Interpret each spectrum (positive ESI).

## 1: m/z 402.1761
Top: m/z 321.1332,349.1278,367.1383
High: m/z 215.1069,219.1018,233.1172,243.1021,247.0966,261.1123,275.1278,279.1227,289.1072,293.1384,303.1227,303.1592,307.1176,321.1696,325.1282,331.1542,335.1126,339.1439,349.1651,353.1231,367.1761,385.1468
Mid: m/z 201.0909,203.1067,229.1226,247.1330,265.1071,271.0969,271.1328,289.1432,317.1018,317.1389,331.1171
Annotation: Likely formula C18H24O9 ([M+NH4]+, ion C18H28NO9+). (p = 0.99). Eluted at 313 s.
Peaks: 367.1383: C18H23O8+ loss of H2O + NH3; 353.1231: C17H21O8+ loss of CH7NO; 349.1278: C18H21O7+ loss of 2 H2O + NH3; 339.1439: C17H23O7+ loss of CH5NO2; 335.1126: C17H19O7+ loss of CH9NO2; 331.1171: C18H19O6+ loss of H9NO3; 325.1282: C16H21O7+ loss of C2H7NO2; 321.1332: C17H21O6+ loss of CH7NO3; 317.1018: C17H17O6+ loss of CH11NO3; 307.1176: C16H19O6+ loss of C2H9NO3; 303.1227: C17H19O5+ loss of CH9NO4; 293.1384: C16H21O5+ loss of C2H7NO4; 289.1432: C17H21O4+ loss of CH7NO5; 289.1072: C16H17O5+ loss of C2H11NO4; 279.1227: C15H19O5+ loss of C3H9NO4; 275.1278: C16H19O4+ loss of C2H9NO5; 271.1328: C17H19O3+ loss of CH9NO6; 271.0969: C16H15O4+ loss of C2H13NO5; 265.1071: C14H17O5+ loss of C4H11NO4; 261.1123: C15H17O4+ loss of C3H11NO5; 247.1330: C15H19O3+ loss of C3H9NO6; 243.1021: C15H15O3+ loss of C3H13NO6; 233.1172: C14H17O3+ loss of C4H11NO6; 229.1226: C15H17O2+ loss of C3H11NO7; 219.1018: C13H15O3+ loss of C5H13NO6; 215.1069: C14H15O2+ loss of C4H13NO7; 203.1067: C13H15O2+ loss of C5H13NO7; 201.0909: C13H13O2+

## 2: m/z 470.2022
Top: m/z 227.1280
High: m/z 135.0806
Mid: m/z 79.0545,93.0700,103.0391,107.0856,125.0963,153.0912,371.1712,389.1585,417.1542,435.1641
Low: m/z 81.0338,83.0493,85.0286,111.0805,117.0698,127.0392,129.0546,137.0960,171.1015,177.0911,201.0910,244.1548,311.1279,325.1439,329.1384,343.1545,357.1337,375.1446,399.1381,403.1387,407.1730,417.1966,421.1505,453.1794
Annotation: Likely formula C22H28O10 ([M+NH4]+, ion C22H32NO10+). (p = 0.87). Eluted at 314 s.
Peaks: 435.1641: C22H27O9+ loss of H2O + NH3; 417.1542: C22H25O8+ loss of 2 H2O + NH3; 375.1446: C20H23O7+ loss of C2H9NO3; 371.1712: C18H27O8+ loss of C4H5NO2; 357.1337: C20H21O6+ loss of C2H11NO4; 329.1384: C19H21O5+ loss of C3H11NO5; 227.1280: C12H19O4+; 153.0912: C9H13O2+; 135.0806: C9H11O+; 125.0963: C8H13O+; 111.0805: C7H11O+; 107.0856: C8H11+; 103.0391: C4H7O3+; 93.0700: C7H9+; 79.0545: C6H7+

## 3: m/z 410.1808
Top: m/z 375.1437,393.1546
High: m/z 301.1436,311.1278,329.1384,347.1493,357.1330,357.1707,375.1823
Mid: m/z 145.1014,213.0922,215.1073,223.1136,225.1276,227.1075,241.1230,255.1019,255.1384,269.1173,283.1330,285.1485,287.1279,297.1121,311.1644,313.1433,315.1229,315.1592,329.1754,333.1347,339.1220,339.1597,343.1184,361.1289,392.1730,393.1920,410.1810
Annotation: Likely formula C20H24O8 ([M+NH4]+, ion C20H28NO8+). (p = 0.97). Eluted at 314 s.
Peaks: 410.1810: C20H28NO8+ (precursor); 393.1546: C20H25O8+ loss of NH3; 375.1437: C20H23O7+ loss of H2O + NH3; 361.1289: C19H21O7+ loss of CH7NO; 357.1330: C20H21O6+ loss of 2 H2O + NH3; 347.1493: C19H23O6+ loss of CH5NO2; 343.1184: C19H19O6+ loss of CH9NO2; 329.1384: C19H21O5+ loss of CH7NO3; 315.1592: C19H23O4+ loss of CH5NO4; 315.1229: C18H19O5+ loss of C2H9NO3; 313.1433: C19H21O4+ loss of CH7NO4; 311.1278: C19H19O4+ loss of CH9NO4; 301.1436: C18H21O4+ loss of C2H7NO4; 297.1121: C18H17O4+ loss of C2H11NO4; 287.1279: C17H19O4+ loss of C3H9NO4; 285.1485: C18H21O3+ loss of C2H7NO5; 283.1330: C18H19O3+ loss of C2H9NO5; 269.1173: C17H17O3+ loss of C3H11NO5; 255.1384: C17H19O2+ loss of C3H9NO6; 241.1230: C16H17O2+ loss of C4H11NO6; 227.1075: C15H15O2+ loss of C5H13NO6; 225.1276: C16H17O+ loss of C4H11NO7; 215.1073: C14H15O2+ loss of C6H13NO6; 213.0922: C14H13O2+ loss of C6H15NO6; 145.1014: C11H13+

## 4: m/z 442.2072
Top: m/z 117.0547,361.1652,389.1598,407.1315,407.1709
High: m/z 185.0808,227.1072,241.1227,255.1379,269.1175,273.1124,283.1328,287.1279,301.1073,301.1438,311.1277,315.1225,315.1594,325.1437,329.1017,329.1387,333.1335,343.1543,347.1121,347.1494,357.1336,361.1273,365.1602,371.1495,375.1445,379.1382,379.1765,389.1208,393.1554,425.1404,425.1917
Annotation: Likely formula C21H28O9 ([M+NH4]+, ion C21H32NO9+). (p = 0.97). Eluted at 315 s.
Peaks: 407.1709: C21H27O8+ loss of H2O + NH3; 393.1554: C20H25O8+ loss of CH7NO; 389.1598: C21H25O7+ loss of 2 H2O + NH3; 379.1765: C20H27O7+ loss of CH5NO2; 379.1382: C19H23O8+ loss of C2H9NO; 375.1445: C20H23O7+ loss of CH9NO2; 371.1495: C21H23O6+ loss of H9NO3; 365.1602: C19H25O7+ loss of C2H7NO2; 361.1652: C20H25O6+ loss of CH7NO3; 357.1336: C20H21O6+ loss of CH11NO3; 347.1494: C19H23O6+ loss of C2H9NO3; 347.1121: C18H19O7+ loss of C3H13NO2; 343.1543: C20H23O5+ loss of CH9NO4; 333.1335: C18H21O6+ loss of C3H11NO3; 329.1387: C19H21O5+ loss of C2H11NO4; 329.1017: C18H17O6+ loss of C3H15NO3; 325.1437: C20H21O4+ loss of CH11NO5; 315.1594: C19H23O4+ loss of C2H9NO5; 315.1225: C18H19O5+ loss of C3H13NO4; 311.1277: C19H19O4+ loss of C2H13NO5; 301.1438: C18H21O4+ loss of C3H11NO5; 283.1328: C18H19O3+ loss of C3H13NO6; 241.1227: C16H17O2+; 227.1072: C15H15O2+; 185.0808: C9H13O4+; 117.0547: C5H9O3+

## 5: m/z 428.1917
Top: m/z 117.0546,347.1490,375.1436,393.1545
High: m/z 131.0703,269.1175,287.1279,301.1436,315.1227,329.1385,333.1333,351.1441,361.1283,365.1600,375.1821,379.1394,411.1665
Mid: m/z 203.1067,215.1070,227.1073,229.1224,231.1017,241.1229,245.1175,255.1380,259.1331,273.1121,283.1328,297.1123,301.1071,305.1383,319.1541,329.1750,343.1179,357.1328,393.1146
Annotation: Likely formula C20H26O9 ([M+NH4]+, ion C20H30NO9+). (p = 0.99). Eluted at 316 s.
Peaks: 411.1665: C20H27O9+ loss of NH3; 393.1545: C20H25O8+ loss of H2O + NH3; 379.1394: C19H23O8+ loss of CH7NO; 375.1436: C20H23O7+ loss of 2 H2O + NH3; 365.1600: C19H25O7+ loss of CH5NO2; 361.1283: C19H21O7+ loss of CH9NO2; 357.1328: C20H21O6+ loss of H9NO3; 351.1441: C18H23O7+ loss of C2H7NO2; 347.1490: C19H23O6+ loss of CH7NO3; 343.1179: C19H19O6+ loss of CH11NO3; 333.1333: C18H21O6+ loss of C2H9NO3; 329.1385: C19H21O5+ loss of CH9NO4; 319.1541: C18H23O5+ loss of C2H7NO4; 315.1227: C18H19O5+ loss of C2H11NO4; 305.1383: C17H21O5+ loss of C3H9NO4; 301.1436: C18H21O4+ loss of C2H9NO5; 301.1071: C17H17O5+ loss of C3H13NO4; 297.1123: C18H17O4+ loss of C2H13NO5; 287.1279: C17H19O4+ loss of C3H11NO5; 283.1328: C18H19O3+ loss of C2H11NO6; 269.1175: C17H17O3+ loss of C3H13NO6; 259.1331: C16H19O3+ loss of C4H11NO6; 255.1380: C17H19O2+ loss of C3H11NO7; 245.1175: C15H17O3+ loss of C5H13NO6; 231.1017: C14H15O3+ loss of C6H15NO6; 229.1224: C15H17O2+ loss of C5H13NO7; 227.1073: C15H15O2+; 215.1070: C14H15O2+; 203.1067: C13H15O2+; 131.0703: C6H11O3+; 117.0546: C5H9O3+

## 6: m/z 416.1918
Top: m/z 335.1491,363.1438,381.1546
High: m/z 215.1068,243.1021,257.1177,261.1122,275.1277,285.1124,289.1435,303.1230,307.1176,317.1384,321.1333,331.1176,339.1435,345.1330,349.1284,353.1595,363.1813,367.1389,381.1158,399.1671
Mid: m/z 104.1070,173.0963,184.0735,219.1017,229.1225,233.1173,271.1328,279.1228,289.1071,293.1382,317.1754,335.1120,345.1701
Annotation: The ion is C19H30NO9+. (p = 1.00). Eluted at 316 s.
Peaks: 381.1546: C19H25O8+ loss of H2O + NH3; 367.1389: C18H23O8+ loss of CH7NO; 363.1438: C19H23O7+ loss of 2 H2O + NH3; 353.1595: C18H25O7+ loss of CH5NO2; 349.1284: C18H21O7+ loss of CH9NO2; 345.1330: C19H21O6+ loss of H9NO3; 339.1435: C17H23O7+ loss of C2H7NO2; 335.1491: C18H23O6+ loss of CH7NO3; 335.1120: C17H19O7+ loss of C2H11NO2; 331.1176: C18H19O6+ loss of CH11NO3; 321.1333: C17H21O6+ loss of C2H9NO3; 317.1384: C18H21O5+ loss of CH9NO4; 307.1176: C16H19O6+ loss of C3H11NO3; 303.1230: C17H19O5+ loss of C2H11NO4; 293.1382: C16H21O5+ loss of C3H9NO4; 289.1435: C17H21O4+ loss of C2H9NO5; 289.1071: C16H17O5+ loss of C3H13NO4; 285.1124: C17H17O4+ loss of C2H13NO5; 279.1228: C15H19O5+ loss of C4H11NO4; 275.1277: C16H19O4+ loss of C3H11NO5; 271.1328: C17H19O3+ loss of C2H11NO6; 257.1177: C16H17O3+ loss of C3H13NO6; 233.1173: C14H17O3+ loss of C5H13NO6; 219.1017: C13H15O3+ loss of C6H15NO6; 215.1068: C14H15O2+; 184.0735: C9H12O4+•; 173.0963: C12H13O+

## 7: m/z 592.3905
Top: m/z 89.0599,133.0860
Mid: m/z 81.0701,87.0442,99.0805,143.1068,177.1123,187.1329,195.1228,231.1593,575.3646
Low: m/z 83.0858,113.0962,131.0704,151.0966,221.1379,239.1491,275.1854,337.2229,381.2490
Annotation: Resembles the [M+NH4]+ spectrum of dodecaethylene glycol (OCCOCCOCCOCCOCCOCCOCCOCCOCCOCCOCCOCCO, m/z 564.3590); the precursor differs by +C2H4. Likely C26H54O13, observed as [M+NH4]+. The link is tentative. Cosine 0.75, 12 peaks. Eluted at 317 s.
Peaks: 575.3646: C26H55O13+ loss of NH3; 221.1379: C10H21O5+; 177.1123: C8H17O4+; 133.0860: C6H13O3+; 131.0704: C6H11O3+; 89.0599: C4H9O2+; 87.0442: C4H7O2+

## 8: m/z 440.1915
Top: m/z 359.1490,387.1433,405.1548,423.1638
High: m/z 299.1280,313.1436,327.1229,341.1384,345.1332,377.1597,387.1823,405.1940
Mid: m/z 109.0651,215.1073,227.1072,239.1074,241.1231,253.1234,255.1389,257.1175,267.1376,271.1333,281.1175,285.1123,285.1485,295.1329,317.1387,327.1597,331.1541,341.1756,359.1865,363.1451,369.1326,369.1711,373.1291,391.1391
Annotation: Likely formula C21H26O9 ([M+NH4]+, ion C21H30NO9+). (p = 0.99). Eluted at 317 s.
Peaks: 405.1548: C21H25O8+ loss of H2O + NH3; 391.1391: C20H23O8+ loss of CH7NO; 387.1433: C21H23O7+ loss of 2 H2O + NH3; 377.1597: C20H25O7+ loss of CH5NO2; 373.1291: C20H21O7+ loss of CH9NO2; 369.1326: C21H21O6+ loss of H9NO3; 363.1451: C19H23O7+ loss of C2H7NO2; 359.1490: C20H23O6+ loss of CH7NO3; 345.1332: C19H21O6+ loss of C2H9NO3; 341.1384: C20H21O5+ loss of CH9NO4; 331.1541: C19H23O5+ loss of C2H7NO4; 327.1597: C20H23O4+ loss of CH7NO5; 327.1229: C19H19O5+ loss of C2H11NO4; 317.1387: C18H21O5+ loss of C3H9NO4; 313.1436: C19H21O4+ loss of C2H9NO5; 299.1280: C18H19O4+ loss of C3H11NO5; 295.1329: C19H19O3+ loss of C2H11NO6; 285.1485: C18H21O3+ loss of C3H9NO6; 281.1175: C18H17O3+ loss of C3H13NO6; 271.1333: C17H19O3+ loss of C4H11NO6; 267.1376: C18H19O2+ loss of C3H11NO7; 257.1175: C16H17O3+ loss of C5H13NO6; 255.1389: C17H19O2+ loss of C4H11NO7; 241.1231: C16H17O2+ loss of C5H13NO7; 239.1074: C16H15O2+; 227.1072: C15H15O2+; 215.1073: C14H15O2+; 109.0651: C7H9O+

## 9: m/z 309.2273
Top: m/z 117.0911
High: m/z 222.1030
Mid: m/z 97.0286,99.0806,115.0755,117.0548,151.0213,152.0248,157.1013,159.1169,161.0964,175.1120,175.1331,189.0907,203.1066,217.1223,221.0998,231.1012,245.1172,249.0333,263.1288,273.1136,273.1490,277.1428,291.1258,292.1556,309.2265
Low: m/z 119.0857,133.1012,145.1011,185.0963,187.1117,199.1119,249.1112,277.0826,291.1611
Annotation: Likely formula C15H32O6 ([M+H]+, ion C15H33O6+). (p = 0.96). Eluted at 318 s.
Peaks: 309.2265: C15H33O6+ (precursor); 175.1331: C9H19O3+ loss of C6H14O3; 161.0964: C11H13O+ loss of C4H20O5; 159.1169: C12H15+ loss of C3H18O6; 157.1013: C12H13+ loss of C3H20O6; 145.1011: C11H13+ loss of C4H20O6; 133.1012: C10H13+ loss of C5H20O6; 119.0857: C9H11+ loss of C6H22O6; 117.0911: C6H13O2+ loss of C9H20O4; 117.0548: C5H9O3+ loss of C10H24O3; 115.0755: C6H11O2+ loss of C9H22O4; 99.0806: C6H11O+; 97.0286: C5H5O2+

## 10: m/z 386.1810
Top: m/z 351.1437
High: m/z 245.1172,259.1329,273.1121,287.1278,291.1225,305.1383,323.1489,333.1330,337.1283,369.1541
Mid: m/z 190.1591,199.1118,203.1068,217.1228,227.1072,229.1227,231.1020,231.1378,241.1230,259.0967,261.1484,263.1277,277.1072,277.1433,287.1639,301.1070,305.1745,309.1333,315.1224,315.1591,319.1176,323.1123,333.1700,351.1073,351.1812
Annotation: Likely formula C18H24O8 ([M+NH4]+, ion C18H28NO8+). (p = 0.98). Eluted at 319 s.
Peaks: 369.1541: C18H25O8+ loss of NH3; 351.1437: C18H23O7+ loss of H2O + NH3; 337.1283: C17H21O7+ loss of CH7NO; 333.1330: C18H21O6+ loss of 2 H2O + NH3; 323.1489: C17H23O6+ loss of CH5NO2; 323.1123: C16H19O7+ loss of C2H9NO; 319.1176: C17H19O6+ loss of CH9NO2; 315.1224: C18H19O5+ loss of H9NO3; 309.1333: C16H21O6+ loss of C2H7NO2; 305.1383: C17H21O5+ loss of CH7NO3; 301.1070: C17H17O5+ loss of CH11NO3; 291.1225: C16H19O5+ loss of C2H9NO3; 287.1278: C17H19O4+ loss of CH9NO4; 277.1433: C16H21O4+ loss of C2H7NO4; 277.1072: C15H17O5+ loss of C3H11NO3; 273.1121: C16H17O4+ loss of C2H11NO4; 263.1277: C15H19O4+ loss of C3H9NO4; 261.1484: C16H21O3+ loss of C2H7NO5; 259.1329: C16H19O3+ loss of C2H9NO5; 259.0967: C15H15O4+ loss of C3H13NO4; 245.1172: C15H17O3+ loss of C3H11NO5; 241.1230: C16H17O2+ loss of C2H11NO6; 231.1378: C15H19O2+ loss of C3H9NO6; 229.1227: C15H17O2+ loss of C3H11NO6; 227.1072: C15H15O2+ loss of C3H13NO6; 217.1228: C14H17O2+ loss of C4H11NO6; 203.1068: C13H15O2+ loss of C5H13NO6; 199.1118: C14H15O+ loss of C4H13NO7; 190.1591: C13H20N+ loss of C5H8O8

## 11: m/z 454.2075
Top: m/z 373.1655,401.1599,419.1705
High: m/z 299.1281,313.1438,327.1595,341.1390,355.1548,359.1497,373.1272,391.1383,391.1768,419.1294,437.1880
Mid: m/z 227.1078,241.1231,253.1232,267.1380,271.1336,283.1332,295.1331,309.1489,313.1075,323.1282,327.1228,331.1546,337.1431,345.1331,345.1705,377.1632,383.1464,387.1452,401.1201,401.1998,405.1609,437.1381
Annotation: Likely formula C22H28O9 ([M+NH4]+, ion C22H32NO9+). Class: Prenol lipids. (p = 0.97). Eluted at 321 s.
Peaks: 419.1705: C22H27O8+ loss of H2O + NH3; 401.1599: C22H25O7+ loss of 2 H2O + NH3; 391.1383: C20H23O8+ loss of C2H9NO; 387.1452: C21H23O7+ loss of CH9NO2; 373.1655: C21H25O6+ loss of CH7NO3; 359.1497: C20H23O6+ loss of C2H9NO3; 355.1548: C21H23O5+ loss of CH9NO4; 345.1705: C20H25O5+ loss of C2H7NO4; 345.1331: C19H21O6+ loss of C3H11NO3; 341.1390: C20H21O5+ loss of C2H11NO4; 337.1431: C21H21O4+ loss of CH11NO5; 331.1546: C19H23O5+ loss of C3H9NO4; 327.1595: C20H23O4+ loss of C2H9NO5; 327.1228: C19H19O5+ loss of C3H13NO4; 323.1282: C20H19O4+ loss of C2H13NO5; 313.1438: C19H21O4+ loss of C3H11NO5; 309.1489: C20H21O3+ loss of C2H11NO6; 295.1331: C19H19O3+ loss of C3H13NO6; 271.1336: C17H19O3+ loss of C5H13NO6; 241.1231: C16H17O2+; 227.1078: C15H15O2+

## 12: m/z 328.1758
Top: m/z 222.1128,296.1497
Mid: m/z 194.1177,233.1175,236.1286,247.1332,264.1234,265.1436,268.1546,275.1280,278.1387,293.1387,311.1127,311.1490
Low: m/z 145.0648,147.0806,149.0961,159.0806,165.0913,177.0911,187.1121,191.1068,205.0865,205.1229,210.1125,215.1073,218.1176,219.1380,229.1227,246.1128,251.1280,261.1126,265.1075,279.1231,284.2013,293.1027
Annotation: The ion is C16H26NO6+. (p = 1.00). Eluted at 321 s.
Peaks: 311.1490: C16H23O6+ loss of NH3; 296.1497: C15H22NO5+ loss of CH4O; 293.1387: C16H21O5+ loss of H2O + NH3; 278.1387: C15H20NO4+ loss of CH6O2; 275.1280: C16H19O4+ loss of 2 H2O + NH3; 268.1546: C14H22NO4+ loss of C2H4O2; 265.1436: C15H21O4+ loss of CH5NO2; 264.1234: C14H18NO4+ loss of C2H8O2; 247.1332: C15H19O3+ loss of CH7NO3; 246.1128: C14H16NO3+ loss of C2H10O3; 236.1286: C13H18NO3+ loss of C3H8O3; 233.1175: C14H17O3+ loss of C2H9NO3; 229.1227: C15H17O2+ loss of CH9NO4; 222.1128: C12H16NO3+ loss of C4H10O3; 205.1229: C13H17O2+ loss of C3H9NO4; 194.1177: C11H16NO2+ loss of C5H10O4

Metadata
Source given for the study: Ocean Environmental Samples
MS platform: Q Exactive
Method: Q Exactive
Dataset: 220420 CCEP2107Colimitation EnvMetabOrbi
Tags: Ocean
